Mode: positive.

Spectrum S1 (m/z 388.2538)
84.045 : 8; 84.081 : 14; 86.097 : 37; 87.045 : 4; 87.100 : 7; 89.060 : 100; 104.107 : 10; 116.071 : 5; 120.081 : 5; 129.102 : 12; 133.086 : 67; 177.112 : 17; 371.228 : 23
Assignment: Composition C16H38NO9+; not identified further. It comes off at 3.2 min.
Annotated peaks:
- 371.228: C16H35O9+ loss of NH3
- 177.112: C8H17O4+
- 133.086: C6H13O3+
- 89.060: C4H9O2+
- 87.045: C4H7O2+

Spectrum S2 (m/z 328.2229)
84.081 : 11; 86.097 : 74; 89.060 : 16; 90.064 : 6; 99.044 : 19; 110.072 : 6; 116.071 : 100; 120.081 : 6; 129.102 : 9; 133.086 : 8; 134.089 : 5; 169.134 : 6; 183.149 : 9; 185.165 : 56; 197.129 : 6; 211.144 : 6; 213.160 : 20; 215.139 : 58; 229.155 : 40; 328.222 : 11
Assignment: Likely formula C16H29N3O4 ([M+H]+, ion C16H30N3O4+). It comes off at 3.3 min.
Annotated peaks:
- 328.222: precursor
- 229.155: C11H21N2O3+ loss of C5H9NO
- 215.139: C10H19N2O3+
- 213.160: C11H21N2O2+
- 211.144: C11H19N2O2+
- 197.129: C10H17N2O2+
- 185.165: C10H21N2O+
- 183.149: C10H19N2O+
- 169.134: C9H17N2O+
- 129.102: C6H13N2O+
- 120.081: C8H10N+
- 116.071: C5H10NO2+
- 110.072: C5H8N3+
- 99.044: C5H7O2+
- 86.097: C5H12N+
- 84.081: C5H10N+
Possible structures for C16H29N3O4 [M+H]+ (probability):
- Val-Leu-Pro, CC(C)CC(NC(=O)C(N)C(C)C)C(=O)N1CCCC1C(=O)O (30%)
- Val-Ile-Pro, CCC(C)C(NC(=O)C(N)C(C)C)C(=O)N1CCCC1C(=O)O (11%)
- Diprotin B, CC(C)CC(NC(=O)C1CCCN1C(=O)C(N)C(C)C)C(=O)O (6%)
- Leu-Val-Pro, CC(C)CC(N)C(=O)NC(C(=O)N1CCCC1C(=O)O)C(C)C (3%)
- CCC(C)C(NC(=O)C1CCCN1C(=O)C(N)C(C)C)C(=O)O (3%)
- other (47%)

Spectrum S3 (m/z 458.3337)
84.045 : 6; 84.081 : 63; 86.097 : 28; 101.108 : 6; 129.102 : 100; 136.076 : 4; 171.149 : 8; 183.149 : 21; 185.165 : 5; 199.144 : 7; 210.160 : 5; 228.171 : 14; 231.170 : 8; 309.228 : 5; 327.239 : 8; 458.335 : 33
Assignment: Likely formula C22H43N5O5 ([M+H]+, ion C22H44N5O5+). It comes off at 3.2 min.
Annotated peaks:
- 458.335: precursor
- 327.239: C16H31N4O3+
- 309.228: C16H29N4O2+
- 231.170: C11H23N2O3+
- 228.171: C11H22N3O2+
- 210.160: C11H20N3O+
- 199.144: C10H19N2O2+
- 185.165: C10H21N2O+
- 183.149: C10H19N2O+
- 171.149: C9H19N2O+
- 136.076: C8H10NO+
- 129.102: C6H13N2O+
- 101.108: C5H13N2+
- 86.097: C5H12N+
- 84.081: C5H10N+
- 84.045: C4H6NO+

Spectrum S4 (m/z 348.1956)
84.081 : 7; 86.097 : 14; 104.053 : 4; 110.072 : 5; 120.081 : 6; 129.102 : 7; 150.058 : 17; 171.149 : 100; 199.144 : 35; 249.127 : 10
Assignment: Likely formula C15H29N3O4S ([M+H]+, ion C15H30N3O4S+). It comes off at 3.0 min.
Annotated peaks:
- 249.127: C10H21N2O3S+ loss of C5H9NO
- 199.144: C10H19N2O2+
- 171.149: C9H19N2O+
- 150.058: C5H12NO2S+
- 129.102: C6H13N2O+
- 120.081: C8H10N+
- 110.072: C5H8N3+
- 104.053: C4H10NS+
- 86.097: C5H12N+
- 84.081: C5H10N+
Possible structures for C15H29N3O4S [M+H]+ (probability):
- Val-Val-Met, CSCCC(NC(=O)C(NC(=O)C(N)C(C)C)C(C)C)C(=O)O (49%)
- other (51%)

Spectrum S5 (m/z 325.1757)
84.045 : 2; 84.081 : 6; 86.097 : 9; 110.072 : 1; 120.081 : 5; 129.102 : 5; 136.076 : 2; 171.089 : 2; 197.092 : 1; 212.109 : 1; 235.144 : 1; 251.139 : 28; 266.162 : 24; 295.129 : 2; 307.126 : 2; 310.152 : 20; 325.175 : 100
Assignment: Level 4: C16H24N2O5 | [M+H]+. It comes off at 3.3 min.
Annotated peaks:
- 325.175: precursor
- 310.152: C15H22N2O5+•
- 295.129: C14H19N2O5+ loss of C2H6
- 266.162: C14H22N2O3+•
- 251.139: C13H19N2O3+ loss of C3H6O2
- 235.144: C13H19N2O2+ loss of C3H6O3
- 197.092: C9H13N2O3+
- 136.076: C8H10NO+
- 129.102: C6H13N2O+
- 120.081: C8H10N+
- 86.097: C5H12N+
- 84.081: C5H10N+
- 84.045: C4H6NO+

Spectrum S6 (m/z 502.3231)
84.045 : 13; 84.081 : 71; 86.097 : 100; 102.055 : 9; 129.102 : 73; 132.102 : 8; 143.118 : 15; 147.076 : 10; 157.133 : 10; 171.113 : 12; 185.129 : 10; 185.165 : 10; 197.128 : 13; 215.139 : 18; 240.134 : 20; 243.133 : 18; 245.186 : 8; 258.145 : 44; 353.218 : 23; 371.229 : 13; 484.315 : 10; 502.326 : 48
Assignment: Likely formula C23H43N5O7 ([M+H]+, ion C23H44N5O7+). It comes off at 3.4 min.
Annotated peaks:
- 502.326: precursor
- 484.315: C23H42N5O6+ loss of H2O
- 371.229: C17H31N4O5+
- 353.218: C17H29N4O4+
- 258.145: C11H20N3O4+
- 245.186: C12H25N2O3+
- 243.133: C11H19N2O4+
- 240.134: C11H18N3O3+
- 215.139: C10H19N2O3+
- 197.128: C10H17N2O2+
- 185.165: C10H21N2O+
- 185.129: C9H17N2O2+
- 171.113: C8H15N2O2+
- 157.133: C8H17N2O+
- 147.076: C5H11N2O3+
- 143.118: C7H15N2O+
- 132.102: C6H14NO2+
- 129.102: C6H13N2O+
- 102.055: C4H8NO2+
- 86.097: C5H12N+
- 84.081: C5H10N+
- 84.045: C4H6NO+

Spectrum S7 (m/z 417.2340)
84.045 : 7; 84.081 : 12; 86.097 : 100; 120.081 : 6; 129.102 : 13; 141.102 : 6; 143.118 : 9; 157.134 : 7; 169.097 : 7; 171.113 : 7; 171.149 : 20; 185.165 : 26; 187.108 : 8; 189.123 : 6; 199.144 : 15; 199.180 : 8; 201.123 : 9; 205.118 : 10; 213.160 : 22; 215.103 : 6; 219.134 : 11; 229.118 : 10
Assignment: Likely formula C18H32N4O7 ([M+H]+, ion C18H33N4O7+). It comes off at 3.0 min.
Annotated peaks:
- 229.118: C10H17N2O4+
- 219.134: C9H19N2O4+
- 215.103: C9H15N2O4+
- 213.160: C11H21N2O2+
- 205.118: C8H17N2O4+
- 201.123: C9H17N2O3+
- 199.180: C11H23N2O+
- 199.144: C10H19N2O2+
- 189.123: C8H17N2O3+
- 187.108: C8H15N2O3+
- 185.165: C10H21N2O+
- 171.149: C9H19N2O+
- 171.113: C8H15N2O2+
- 169.097: C8H13N2O2+
- 157.134: C8H17N2O+
- 143.118: C7H15N2O+
- 141.102: C7H13N2O+
- 129.102: C6H13N2O+
- 120.081: C8H10N+
- 86.097: C5H12N+
- 84.081: C5H10N+
- 84.045: C4H6NO+

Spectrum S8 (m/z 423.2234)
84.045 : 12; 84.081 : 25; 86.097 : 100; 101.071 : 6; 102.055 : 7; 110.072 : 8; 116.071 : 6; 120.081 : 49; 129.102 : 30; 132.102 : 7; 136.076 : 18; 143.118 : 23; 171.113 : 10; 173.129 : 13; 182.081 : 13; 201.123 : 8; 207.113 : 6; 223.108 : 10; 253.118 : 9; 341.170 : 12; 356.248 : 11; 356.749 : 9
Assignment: Likely formula C20H30N4O6 ([M+H]+, ion C20H31N4O6+). Class: Polypeptides. It comes off at 3.5 min.
Annotated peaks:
- 341.170: C16H25N2O6+ loss of C4H6N2
- 253.118: C12H17N2O4+
- 223.108: C11H15N2O3+
- 207.113: C11H15N2O2+
- 201.123: C9H17N2O3+
- 182.081: C9H12NO3+
- 173.129: C8H17N2O2+
- 171.113: C8H15N2O2+
- 143.118: C7H15N2O+
- 136.076: C8H10NO+
- 132.102: C6H14NO2+
- 129.102: C6H13N2O+
- 120.081: C8H10N+
- 116.071: C5H10NO2+
- 110.072: C5H8N3+
- 102.055: C4H8NO2+
- 101.071: C4H9N2O+
- 86.097: C5H12N+
- 84.081: C5H10N+
- 84.045: C4H6NO+

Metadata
Source given for the study: environmental samples
Instrument: Q Exactive
Run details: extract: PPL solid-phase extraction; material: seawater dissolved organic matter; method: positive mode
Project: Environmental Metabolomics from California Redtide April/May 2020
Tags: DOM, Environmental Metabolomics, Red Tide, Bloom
